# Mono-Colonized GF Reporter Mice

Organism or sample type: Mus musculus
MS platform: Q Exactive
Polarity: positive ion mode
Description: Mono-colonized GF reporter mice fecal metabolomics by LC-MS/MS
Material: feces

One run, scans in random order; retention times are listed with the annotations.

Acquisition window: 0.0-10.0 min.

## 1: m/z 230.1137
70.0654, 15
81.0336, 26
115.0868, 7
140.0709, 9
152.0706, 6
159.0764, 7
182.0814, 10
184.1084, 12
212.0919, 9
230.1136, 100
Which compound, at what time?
C9H16N3O4+; most likely C9H15N3O4 as [M+H]+. No structure assigned. Observed at 0.38 min.
Peak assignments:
70.0654 C4H8N+
81.0336 C5H5O+
115.0868 C5H11N2O+
140.0709 C7H10NO2+ loss of C2H6N2O2
152.0706 C8H10NO2+ loss of CH6N2O2
159.0764 C6H11N2O3+ loss of C3H5NO
184.1084 C8H14N3O2+ loss of CH2O2
230.1136 C9H16N3O4+ (precursor)

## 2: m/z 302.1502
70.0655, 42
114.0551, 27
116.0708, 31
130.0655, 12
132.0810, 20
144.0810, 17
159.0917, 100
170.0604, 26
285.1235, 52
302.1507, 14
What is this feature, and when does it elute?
[M+H]+ of C16H19N3O3: trp-pro, NC(Cc1c[nH]c2ccccc12)C(=O)N1CCCC1C(=O)O, or an isomer much like it. Likely class: Carboxylic acids and derivatives. Observed at 2.46 min.
Peak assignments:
70.0655 C4H8N+
114.0551 C5H8NO2+
116.0708 C5H10NO2+
130.0655 C9H8N+
132.0810 C9H10N+
144.0810 C10H10N+
159.0917 C10H11N2+
170.0604 C11H8NO+
285.1235 C16H17N2O3+ loss of NH3
302.1507 C16H20N3O3+ (precursor)
Chance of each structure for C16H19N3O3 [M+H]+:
92% trp-pro, NC(Cc1c[nH]c2ccccc12)C(=O)N1CCCC1C(=O)O
8% not listed

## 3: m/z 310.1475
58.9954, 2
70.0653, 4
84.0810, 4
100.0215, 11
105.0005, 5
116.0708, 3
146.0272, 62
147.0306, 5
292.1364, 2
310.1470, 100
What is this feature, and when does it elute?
Best formula C16H23NO3S as [M+H]+; not identified further. Observed at 2.03 min.
Peak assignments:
70.0653 C4H8N+
84.0810 C5H10N+
100.0215 C4H6NS+
105.0005 C3H5O2S+
116.0708 C5H10NO2+
146.0272 C5H8NO2S+
310.1470 C16H24NO3S+ (precursor)

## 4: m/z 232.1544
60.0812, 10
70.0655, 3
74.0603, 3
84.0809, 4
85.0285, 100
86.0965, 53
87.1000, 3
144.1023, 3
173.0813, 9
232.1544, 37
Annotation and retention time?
CAR 4:0, C11H21NO4, [M+H]+; acylcarnitine by its class-specific fragments. Observed at 0.71 min.
Peak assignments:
60.0812 C3H10N+
85.0285 C4H5O2+
86.0965 C5H12N+
173.0813 C8H13O4+ loss of C3H9N
232.1544 C11H22NO4+ (precursor)

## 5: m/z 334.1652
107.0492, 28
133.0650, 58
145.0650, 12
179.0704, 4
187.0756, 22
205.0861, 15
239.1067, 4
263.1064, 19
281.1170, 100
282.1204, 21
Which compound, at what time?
C18H24NO5+; most likely C18H20O5 as [M+NH4]+. No structure assigned. Observed at 3.04 min.
Peak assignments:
107.0492 C7H7O+
133.0650 C9H9O+
145.0650 C10H9O+
179.0704 C10H11O3+
187.0756 C12H11O2+
205.0861 C12H13O3+
239.1067 C16H15O2+ loss of C2H9NO3
263.1064 C18H15O2+ loss of H9NO3
281.1170 C18H17O3+ loss of 2 H2O + NH3

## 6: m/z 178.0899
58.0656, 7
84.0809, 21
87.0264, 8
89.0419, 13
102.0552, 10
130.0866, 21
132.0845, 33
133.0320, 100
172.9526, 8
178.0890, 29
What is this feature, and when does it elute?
C7H16NO2S+; most likely C7H15NO2S as [M+H]+. No structure assigned. Likely class: Carboxylic acids and derivatives. Observed at 0.37 min.
Peak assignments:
58.0656 C3H8N+
84.0809 C5H10N+ loss of C2H6O2S
87.0264 C4H7S+ loss of C3H9NO2
89.0419 C4H9S+ loss of C3H7NO2
102.0552 C4H8NO2+ loss of C3H8S
130.0866 C6H12NO2+ loss of CH4S
132.0845 C6H14NS+ loss of CH2O2
133.0320 C5H9O2S+ loss of C2H7N
178.0890 C7H16NO2S+ (precursor)
Chance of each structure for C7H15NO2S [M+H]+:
35% 2-(dimethylamino)-4-methylsulfanylbutanoic acid, CSCCC(C(=O)O)N(C)C
6% 2-(ethylamino)-4-methylsulfanylbutanoic acid, CCNC(CCSC)C(=O)O
59% not listed

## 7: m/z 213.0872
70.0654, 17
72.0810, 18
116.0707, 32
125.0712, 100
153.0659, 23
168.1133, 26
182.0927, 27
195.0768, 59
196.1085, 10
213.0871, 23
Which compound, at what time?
C9H13N2O4+; most likely C9H12N2O4 as [M+H]+. No structure assigned. Observed at 0.43 min.
Peak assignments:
70.0654 C4H8N+
72.0810 C4H10N+
116.0707 C5H10NO2+ loss of C4H3NO2
125.0712 C6H9N2O+ loss of C3H4O3
153.0659 C7H9N2O2+ loss of C2H4O2
195.0768 C9H11N2O3+ loss of H2O
213.0871 C9H13N2O4+ (precursor)
Chance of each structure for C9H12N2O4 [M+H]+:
13% O=C(O)CC1NC(=O)C2CCCN2C1=O
87% not listed

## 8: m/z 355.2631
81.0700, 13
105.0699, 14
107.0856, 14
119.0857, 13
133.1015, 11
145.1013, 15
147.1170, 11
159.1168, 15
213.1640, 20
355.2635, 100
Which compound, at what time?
The ion is C24H35O2+. Likely class: Steroids and steroid derivatives. May be an in-source fragment. Observed at 3.79 min.
Peak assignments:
81.0700 C6H9+
105.0699 C8H9+
107.0856 C8H11+
119.0857 C9H11+
133.1015 C10H13+
145.1013 C11H13+
147.1170 C11H15+
159.1168 C12H15+
213.1640 C16H21+
355.2635 C24H35O2+ (precursor)

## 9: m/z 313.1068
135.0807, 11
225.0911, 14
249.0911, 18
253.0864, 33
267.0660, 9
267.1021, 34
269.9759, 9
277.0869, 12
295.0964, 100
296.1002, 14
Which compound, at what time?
C18H17O5+; most likely C18H16O5 as [M+H]+. No structure assigned. Observed at 3.16 min.
Peak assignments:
135.0807 C9H11O+
225.0911 C15H13O2+ loss of C3H4O3
249.0911 C17H13O2+ loss of CH2O2 + H2O
253.0864 C16H13O3+ loss of C2H4O2
267.0660 C16H11O4+ loss of C2H6O
267.1021 C17H15O3+ loss of CH2O2
277.0869 C18H13O3+ loss of 2 H2O
295.0964 C18H15O4+ loss of H2O

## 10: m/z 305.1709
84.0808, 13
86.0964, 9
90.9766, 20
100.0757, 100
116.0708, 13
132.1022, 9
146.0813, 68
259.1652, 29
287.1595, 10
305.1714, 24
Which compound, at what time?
C13H25N2O6+; most likely C13H24N2O6 as [M+H]+. No structure assigned. Likely class: Carboxylic acids and derivatives. Observed at 1.01 min.
Peak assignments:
84.0808 C5H10N+
86.0964 C5H12N+
100.0757 C5H10NO+
116.0708 C5H10NO2+
132.1022 C6H14NO2+
146.0813 C6H12NO3+
259.1652 C12H23N2O4+ loss of CH2O2
287.1595 C13H23N2O5+ loss of H2O
305.1714 C13H25N2O6+ (precursor)
Chance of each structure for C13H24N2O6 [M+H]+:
5% CCC(C)C(NC(=O)C(NC(C)C(=O)O)C(C)O)C(=O)O (in silico)
5% CCC(C)C(NC(=O)C(C)NC(C(=O)O)C(C)O)C(=O)O (in silico)
90% not listed

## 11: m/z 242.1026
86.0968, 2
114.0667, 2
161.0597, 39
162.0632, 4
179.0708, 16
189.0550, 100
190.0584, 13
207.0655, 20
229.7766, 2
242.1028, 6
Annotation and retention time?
The ion is C11H16NO5+. Observed at 2.39 min.
Peak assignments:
161.0597 C10H9O2+ loss of CH7NO3
179.0708 C10H11O3+ loss of CH5NO2
189.0550 C11H9O3+ loss of 2 H2O + NH3
207.0655 C11H11O4+ loss of H2O + NH3
242.1028 C11H16NO5+ (precursor)

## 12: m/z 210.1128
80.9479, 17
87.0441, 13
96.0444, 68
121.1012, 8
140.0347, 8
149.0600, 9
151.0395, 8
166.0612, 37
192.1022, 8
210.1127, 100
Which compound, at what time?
The ion is C11H16NO3+. Observed at 1.30 min.
Peak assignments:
87.0441 C4H7O2+
96.0444 C5H6NO+
121.1012 C9H13+ loss of C2H3NO3
140.0347 C6H6NO3+ loss of C5H10
149.0600 C9H9O2+ loss of C2H7NO
151.0395 C8H7O3+ loss of C3H9N
192.1022 C11H14NO2+ loss of H2O
210.1127 C11H16NO3+ (precursor)
Chance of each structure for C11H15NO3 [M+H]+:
10% 6-(4-oxo-1-pyridinyl)hexanoic acid, O=C(O)CCCCCn1ccc(=O)cc1
7% 6-pyridin-3-yloxyhexanoic acid, O=C(O)CCCCCOc1cccnc1
83% not listed

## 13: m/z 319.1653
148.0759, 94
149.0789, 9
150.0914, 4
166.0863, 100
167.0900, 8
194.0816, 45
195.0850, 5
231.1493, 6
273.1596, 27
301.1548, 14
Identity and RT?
C17H23N2O4+; most likely C17H22N2O4 as [M+H]+. No structure assigned. Observed at 3.22 min.
Peak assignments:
148.0759 C9H10NO+
166.0863 C9H12NO2+
194.0816 C10H12NO3+
231.1493 C14H19N2O+ loss of C3H4O3
273.1596 C16H21N2O2+ loss of CH2O2
301.1548 C17H21N2O3+ loss of H2O

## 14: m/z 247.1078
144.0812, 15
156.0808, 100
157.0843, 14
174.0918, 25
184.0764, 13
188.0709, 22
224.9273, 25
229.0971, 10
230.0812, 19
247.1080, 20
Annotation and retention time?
C13H15N2O3+; most likely C13H14N2O3 as [M+H]+. No structure assigned. Observed at 1.82 min.
Peak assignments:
144.0812 C10H10N+
156.0808 C11H10N+ loss of C2H5NO3
174.0918 C11H12NO+ loss of C2H3NO2
184.0764 C12H10NO+ loss of CH5NO2
188.0709 C11H10NO2+ loss of C2H5NO
229.0971 C13H13N2O2+ loss of H2O
230.0812 C13H12NO3+ loss of NH3
247.1080 C13H15N2O3+ (precursor)
Chance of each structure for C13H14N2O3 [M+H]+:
28% O=C(O)C1Cc2c([nH]c3ccccc23)C(CO)N1
4% N-Acetyltryptophan, CC(=O)NC(Cc1c[nH]c2ccccc12)C(=O)O
68% not listed

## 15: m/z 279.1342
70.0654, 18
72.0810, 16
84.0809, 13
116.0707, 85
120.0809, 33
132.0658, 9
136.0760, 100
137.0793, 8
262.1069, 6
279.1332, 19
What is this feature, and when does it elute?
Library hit: tyrosyl-proline; C14H18N2O4; [M+H]+; C1CCN(C(=O)C(N)Cc2ccc(O)cc2)C1C(=O)O. (Carboxylic acids and derivatives). Observed at 0.63 min.
Peak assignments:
70.0654 C4H8N+ pyrrolinium (proline/pyrrolidine immonium)
72.0810 C4H10N+
84.0809 C5H10N+
116.0707 C5H10NO2+ (piece *N1CCCC1C(=O)O)
120.0809 C8H10N+ phenylalanine immonium
136.0760 C8H10NO+ tyrosine immonium
262.1069 C14H16NO4+ loss of NH3
279.1332 C14H19N2O4+ (precursor)

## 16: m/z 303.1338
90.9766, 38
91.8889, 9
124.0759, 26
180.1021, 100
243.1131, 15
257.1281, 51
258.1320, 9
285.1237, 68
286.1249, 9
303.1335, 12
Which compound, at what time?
C16H19N2O4+; most likely C16H18N2O4 as [M+H]+. No structure assigned. Observed at 3.26 min.
Peak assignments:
124.0759 C7H10NO+
180.1021 C10H14NO2+
243.1131 C14H15N2O2+ loss of C2H4O2
257.1281 C15H17N2O2+ loss of CH2O2
285.1237 C16H17N2O3+ loss of H2O
303.1335 C16H19N2O4+ (precursor)

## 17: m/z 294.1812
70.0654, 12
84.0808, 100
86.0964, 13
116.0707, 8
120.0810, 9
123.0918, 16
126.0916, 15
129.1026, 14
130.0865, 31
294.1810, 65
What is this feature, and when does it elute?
Ion formula probably C15H24N3O3+. Observed at 0.44 min.
Peak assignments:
70.0654 C4H8N+
84.0808 C5H10N+
86.0964 C5H12N+
116.0707 C5H10NO2+
120.0810 C8H10N+
123.0918 C7H11N2+
126.0916 C7H12NO+
129.1026 C6H13N2O+
130.0865 C6H12NO2+
294.1810 C15H24N3O3+ (precursor)

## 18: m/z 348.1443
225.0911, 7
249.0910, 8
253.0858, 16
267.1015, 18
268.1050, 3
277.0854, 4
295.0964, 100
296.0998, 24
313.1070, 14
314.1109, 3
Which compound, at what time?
C18H22NO6+; most likely C18H18O6 as [M+NH4]+. No structure assigned. Observed at 3.14 min.
Peak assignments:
225.0911 C15H13O2+
249.0910 C17H13O2+ loss of CH9NO4
253.0858 C16H13O3+ loss of C2H9NO3
267.1015 C17H15O3+ loss of CH7NO3
295.0964 C18H15O4+ loss of 2 H2O + NH3
313.1070 C18H17O5+ loss of H2O + NH3
Chance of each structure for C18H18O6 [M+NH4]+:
9% O=C(O)CCc1ccc(Oc2cc(CCC(=O)O)ccc2O)cc1
8% O=C(O)CCc1ccc(O)c(-c2cc(CCC(=O)O)ccc2O)c1
3% O=C(O)CC(c1cccc(O)c1)C(CC(=O)O)c1cccc(O)c1 (in silico)
80% not listed

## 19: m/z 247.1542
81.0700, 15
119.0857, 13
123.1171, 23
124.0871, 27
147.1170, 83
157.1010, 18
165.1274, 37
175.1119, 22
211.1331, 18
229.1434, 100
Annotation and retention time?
C12H23O5+; most likely C12H22O5 as [M+H]+. No structure assigned. Observed at 3.09 min.
Peak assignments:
81.0700 C6H9+
119.0857 C9H11+
123.1171 C9H15+
147.1170 C11H15+
157.1010 C12H13+ loss of H10O5
165.1274 C11H17O+ loss of CH6O4
175.1119 C12H15O+ loss of H8O4
211.1331 C12H19O3+ loss of 2 H2O
229.1434 C12H21O4+ loss of H2O
Chance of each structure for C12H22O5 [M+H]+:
30% 3-hydroxydodecanedioic acid, O=C(O)CCCCCCCCC(O)CC(=O)O
8% 6-hydroxydodecanedioic acid, O=C(O)CCCCCC(O)CCCCC(=O)O
5% 5-hydroxydodecanedioic acid, O=C(O)CCCCCCC(O)CCCC(=O)O
57% not listed

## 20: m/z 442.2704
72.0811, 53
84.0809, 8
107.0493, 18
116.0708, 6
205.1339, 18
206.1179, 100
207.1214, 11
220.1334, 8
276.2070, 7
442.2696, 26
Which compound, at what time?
C25H36N3O4+; most likely C25H35N3O4 as [M+H]+. No structure assigned. Observed at 2.62 min.
Peak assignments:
72.0811 C4H10N+
84.0809 C5H10N+
107.0493 C7H7O+
116.0708 C5H10NO2+
205.1339 C12H17N2O+
206.1179 C12H16NO2+
220.1334 C13H18NO2+
276.2070 C16H26N3O+
442.2696 C25H36N3O4+ (precursor)
Chance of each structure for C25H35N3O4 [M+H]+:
17% NCCCCN(CCCNC(=O)CCc1ccc(O)cc1)C(=O)CCc1ccc(O)cc1 (in silico)
3% O=C(CCc1ccc(O)cc1)NCCCCNCCCNC(=O)CCc1ccc(O)cc1 (in silico)
80% not listed

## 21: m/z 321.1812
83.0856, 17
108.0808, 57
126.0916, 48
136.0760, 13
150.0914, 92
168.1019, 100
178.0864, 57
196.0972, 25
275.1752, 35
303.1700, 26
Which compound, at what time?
C17H25N2O4+; most likely C17H24N2O4 as [M+H]+. No structure assigned. Observed at 3.32 min.
Peak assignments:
83.0856 C6H11+
108.0808 C7H10N+
126.0916 C7H12NO+
136.0760 C8H10NO+
150.0914 C9H12NO+
168.1019 C9H14NO2+
178.0864 C10H12NO2+
196.0972 C10H14NO3+
275.1752 C16H23N2O2+ loss of CH2O2
303.1700 C17H23N2O3+ loss of H2O

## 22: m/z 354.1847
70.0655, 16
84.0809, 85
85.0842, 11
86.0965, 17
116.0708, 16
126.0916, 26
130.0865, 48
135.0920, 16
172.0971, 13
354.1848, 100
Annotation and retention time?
The ion is C17H28N3O3S+. Likely class: Carboxylic acids and derivatives. Observed at 2.19 min.
Peak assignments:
70.0655 C4H8N+
84.0809 C5H10N+
86.0965 C5H12N+
116.0708 C5H10NO2+
126.0916 C7H12NO+
130.0865 C6H12NO2+
135.0920 C8H11N2+
172.0971 C8H14NO3+
354.1848 C17H28N3O3S+ (precursor)

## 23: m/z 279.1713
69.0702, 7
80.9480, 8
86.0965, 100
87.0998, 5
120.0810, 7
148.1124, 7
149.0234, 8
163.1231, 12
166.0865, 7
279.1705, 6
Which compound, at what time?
C15H23N2O3+; most likely C15H22N2O3 as [M+H]+. No structure assigned. Likely class: Carboxylic acids and derivatives. Observed at 2.48 min.
Peak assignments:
69.0702 C5H9+
86.0965 C5H12N+
120.0810 C8H10N+
148.1124 C10H14N+
149.0234 C8H5O3+
163.1231 C10H15N2+
166.0865 C9H12NO2+
279.1705 C15H23N2O3+ (precursor)
Chance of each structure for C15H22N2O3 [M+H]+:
20% H-Leu-Phe-OH, CC(C)CC(N)C(=O)NC(Cc1ccccc1)C(=O)O
12% H-Ile-Phe, CCC(C)C(N)C(=O)NC(Cc1ccccc1)C(=O)O
68% not listed

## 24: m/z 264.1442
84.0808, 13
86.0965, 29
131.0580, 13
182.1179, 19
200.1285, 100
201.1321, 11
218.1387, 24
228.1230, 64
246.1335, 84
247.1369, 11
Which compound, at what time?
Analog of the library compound (CC(C)CC(NC(C=O)C(O)C(O)C(O)CO)C(=O)O); mass difference -30.0106, -CH2O. Ion C11H22NO6+, neutral C11H21NO6. The link is tentative. Observed at 0.36 min.
Peak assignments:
86.0965 C5H12N+
182.1179 C10H16NO2+ loss of CH6O4
200.1285 C10H18NO3+ loss of CH2O2 + H2O
218.1387 C10H20NO4+ loss of CH2O2
228.1230 C11H18NO4+ loss of 2 H2O
246.1335 C11H20NO5+ loss of H2O

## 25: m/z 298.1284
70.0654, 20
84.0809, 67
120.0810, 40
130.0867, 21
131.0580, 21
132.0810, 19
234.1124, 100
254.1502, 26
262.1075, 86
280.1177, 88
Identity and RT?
C14H20NO6+; most likely C14H19NO6 as [M+H]+. No structure assigned. Likely class: Carboxylic acids and derivatives. Observed at 0.56 min.
Peak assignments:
70.0654 C4H8N+
84.0809 C5H10N+
120.0810 C8H10N+
130.0867 C6H12NO2+
132.0810 C9H10N+
234.1124 C13H16NO3+ loss of CH2O2 + H2O
262.1075 C14H16NO4+ loss of 2 H2O
280.1177 C14H18NO5+ loss of H2O
Chance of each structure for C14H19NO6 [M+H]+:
24% O=C(O)C(Cc1ccccc1)NCC1(O)OCC(O)C1O
19% O=C(O)C(Cc1ccccc1)NCC(=O)C(O)C(O)CO
57% not listed

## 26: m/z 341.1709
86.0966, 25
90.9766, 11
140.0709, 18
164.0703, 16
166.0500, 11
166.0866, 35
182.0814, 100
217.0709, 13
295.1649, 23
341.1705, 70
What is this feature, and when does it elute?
The ion is C16H25N2O6+. Observed at 3.27 min.
Peak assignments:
86.0966 C5H12N+
140.0709 C7H10NO2+
164.0703 C9H10NO2+
166.0500 C8H8NO3+
166.0866 C9H12NO2+
182.0814 C9H12NO3+
217.0709 C9H13O6+
295.1649 C15H23N2O4+ loss of CH2O2
341.1705 C16H25N2O6+ (precursor)

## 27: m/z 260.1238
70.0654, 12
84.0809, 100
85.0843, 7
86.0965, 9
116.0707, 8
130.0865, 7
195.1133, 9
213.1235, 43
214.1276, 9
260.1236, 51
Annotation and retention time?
C10H18N3O5+; most likely C10H17N3O5 as [M+H]+. No structure assigned. Likely class: Carboxylic acids and derivatives. Observed at 0.31 min.
Peak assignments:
70.0654 C4H8N+
84.0809 C5H10N+
86.0965 C5H12N+
116.0707 C5H10NO2+
130.0865 C6H12NO2+
260.1236 C10H18N3O5+ (precursor)

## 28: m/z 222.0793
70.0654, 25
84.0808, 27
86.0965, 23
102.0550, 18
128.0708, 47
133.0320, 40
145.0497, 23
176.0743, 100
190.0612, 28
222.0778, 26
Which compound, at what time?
C8H16NO4S+; most likely C8H15NO4S as [M+H]+. No structure assigned. Likely class: Carboxylic acids and derivatives. Observed at 0.36 min.
Peak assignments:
70.0654 C4H8N+
84.0808 C5H10N+
86.0965 C5H12N+
102.0550 C4H8NO2+
128.0708 C6H10NO2+ loss of C2H6O2S
133.0320 C5H9O2S+ loss of C3H7NO2
145.0497 C6H9O4+ loss of C2H7NS
176.0743 C7H14NO2S+ loss of CH2O2
222.0778 C8H16NO4S+ (precursor)

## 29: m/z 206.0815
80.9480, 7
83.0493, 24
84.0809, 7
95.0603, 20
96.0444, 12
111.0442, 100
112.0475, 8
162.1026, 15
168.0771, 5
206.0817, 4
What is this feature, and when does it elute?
The ion is C11H12NO3+. Observed at 0.39 min.
Peak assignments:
83.0493 C5H7O+
96.0444 C5H6NO+
111.0442 C6H7O2+ loss of C5H5NO
206.0817 C11H12NO3+ (precursor)

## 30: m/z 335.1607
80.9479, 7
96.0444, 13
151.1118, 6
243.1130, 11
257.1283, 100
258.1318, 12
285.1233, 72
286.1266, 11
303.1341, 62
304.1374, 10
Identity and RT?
C17H23N2O5+; most likely C17H22N2O5 as [M+H]+. No structure assigned. Observed at 3.26 min.
Peak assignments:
96.0444 C5H6NO+
151.1118 C10H15O+
243.1130 C14H15N2O2+ loss of C3H8O3
257.1283 C15H17N2O2+ loss of C2H6O3
285.1233 C16H17N2O3+ loss of CH6O2
303.1341 C16H19N2O4+ loss of CH4O

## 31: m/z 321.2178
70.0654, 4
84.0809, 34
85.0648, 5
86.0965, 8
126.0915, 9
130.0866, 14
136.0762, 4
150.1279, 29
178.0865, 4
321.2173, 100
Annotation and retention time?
C18H29N2O3+; most likely C18H28N2O3 as [M+H]+. No structure assigned. Likely class: Carboxylic acids and derivatives. Observed at 2.54 min.
Peak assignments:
70.0654 C4H8N+
84.0809 C5H10N+
85.0648 C5H9O+
86.0965 C5H12N+
126.0915 C7H12NO+
130.0866 C6H12NO2+
136.0762 C8H10NO+
150.1279 C10H16N+
178.0865 C10H12NO2+
321.2173 C18H29N2O3+ (precursor)

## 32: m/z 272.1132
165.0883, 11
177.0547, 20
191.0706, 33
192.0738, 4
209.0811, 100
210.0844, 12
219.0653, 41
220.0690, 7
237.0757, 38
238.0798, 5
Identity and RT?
C12H18NO6+; most likely C12H14O6 as [M+NH4]+. No structure assigned. Observed at 2.66 min.
Peak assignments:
177.0547 C10H9O3+ loss of C2H9NO3
191.0706 C11H11O3+ loss of CH7NO3
209.0811 C11H13O4+ loss of CH5NO2
219.0653 C12H11O4+ loss of 2 H2O + NH3
237.0757 C12H13O5+ loss of H2O + NH3

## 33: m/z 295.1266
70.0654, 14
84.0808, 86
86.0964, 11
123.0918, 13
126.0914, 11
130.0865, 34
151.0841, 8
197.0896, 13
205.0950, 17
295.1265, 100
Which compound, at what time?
C12H20N2NaO5+; most likely C12H20N2O5 as [M+Na]+. No structure assigned. Another ion of the same compound would help confirm this. Observed at 0.42 min.
Peak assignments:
70.0654 C4H8N+
84.0808 C5H10N+
86.0964 C5H12N+
123.0918 C7H11N2+
126.0914 C7H12NO+
130.0865 C6H12NO2+
151.0841 C6H12N2NaO+
197.0896 C7H14N2NaO3+ loss of C5H6O2
205.0950 C9H14N2NaO2+ loss of C3H6O3
295.1265 C12H20N2NaO5+ (precursor)

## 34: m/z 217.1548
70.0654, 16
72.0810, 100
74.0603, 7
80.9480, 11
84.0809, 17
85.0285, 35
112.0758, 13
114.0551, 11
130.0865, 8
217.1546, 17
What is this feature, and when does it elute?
C10H21N2O3+; most likely C10H20N2O3 as [M+H]+. No structure assigned. Likely class: Carboxylic acids and derivatives. Observed at 0.38 min.
Peak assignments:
70.0654 C4H8N+
72.0810 C4H10N+
74.0603 C3H8NO+
84.0809 C5H10N+
85.0285 C4H5O2+
112.0758 C6H10NO+
114.0551 C5H8NO2+
130.0865 C6H12NO2+ loss of C4H9NO
217.1546 C10H21N2O3+ (precursor)
Chance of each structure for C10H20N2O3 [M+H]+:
18% Valylvaline, CC(C)C(N)C(=O)NC(C(=O)O)C(C)C
4% 2-(2-aminopentanoylamino)-3-methylbutanoic acid, CCCC(N)C(=O)NC(C(=O)O)C(C)C
78% not listed

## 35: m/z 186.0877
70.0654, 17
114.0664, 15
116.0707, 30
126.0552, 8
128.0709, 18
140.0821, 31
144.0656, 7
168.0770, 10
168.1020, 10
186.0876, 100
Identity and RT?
Ion formula probably C7H12N3O3+. Observed at 0.30 min.
Peak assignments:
70.0654 C4H8N+
114.0664 C4H8N3O+ loss of C3H4O2
116.0707 C5H10NO2+ loss of C2H2N2O
126.0552 C6H8NO2+ loss of CH4N2O
128.0709 C6H10NO2+ loss of CH2N2O
140.0821 C6H10N3O+ loss of CH2O2
144.0656 C6H10NO3+ loss of CH2N2
168.0770 C7H10N3O2+ loss of H2O
186.0876 C7H12N3O3+ (precursor)
Chance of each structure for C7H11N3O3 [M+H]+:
11% N=C(N)C(=O)N1CCCC1C(=O)O (in silico)
89% not listed

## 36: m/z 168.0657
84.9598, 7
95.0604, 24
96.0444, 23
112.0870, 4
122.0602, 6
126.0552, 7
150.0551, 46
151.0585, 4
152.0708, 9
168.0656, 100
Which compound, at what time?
The ion is C8H10NO3+. Observed at 0.31 min.
Peak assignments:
96.0444 C5H6NO+ loss of C3H4O2
122.0602 C7H8NO+ loss of CH2O2
126.0552 C6H8NO2+ loss of C2H2O
150.0551 C8H8NO2+ loss of H2O
168.0656 C8H10NO3+ (precursor)

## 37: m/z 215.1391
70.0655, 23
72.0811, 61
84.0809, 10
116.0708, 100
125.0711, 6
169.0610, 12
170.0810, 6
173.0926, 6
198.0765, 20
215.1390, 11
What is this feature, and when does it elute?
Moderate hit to Valylproline, CC(C)C(N)C(=O)N1CCCC1C(=O)O; C10H18N2O3 as [M+H]+. The formula is firmer than the structure. Compound class: Organic acids and derivatives / Carboxylic acids and derivatives. Observed at 0.50 min.
Peak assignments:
70.0655 C4H8N+
72.0811 C4H10N+
84.0809 C5H10N+
116.0708 C5H10NO2+ loss of C5H9NO
125.0711 C6H9N2O+ loss of C4H10O2
170.0810 C8H12NO3+ loss of C2H7N
215.1390 C10H19N2O3+ (precursor)
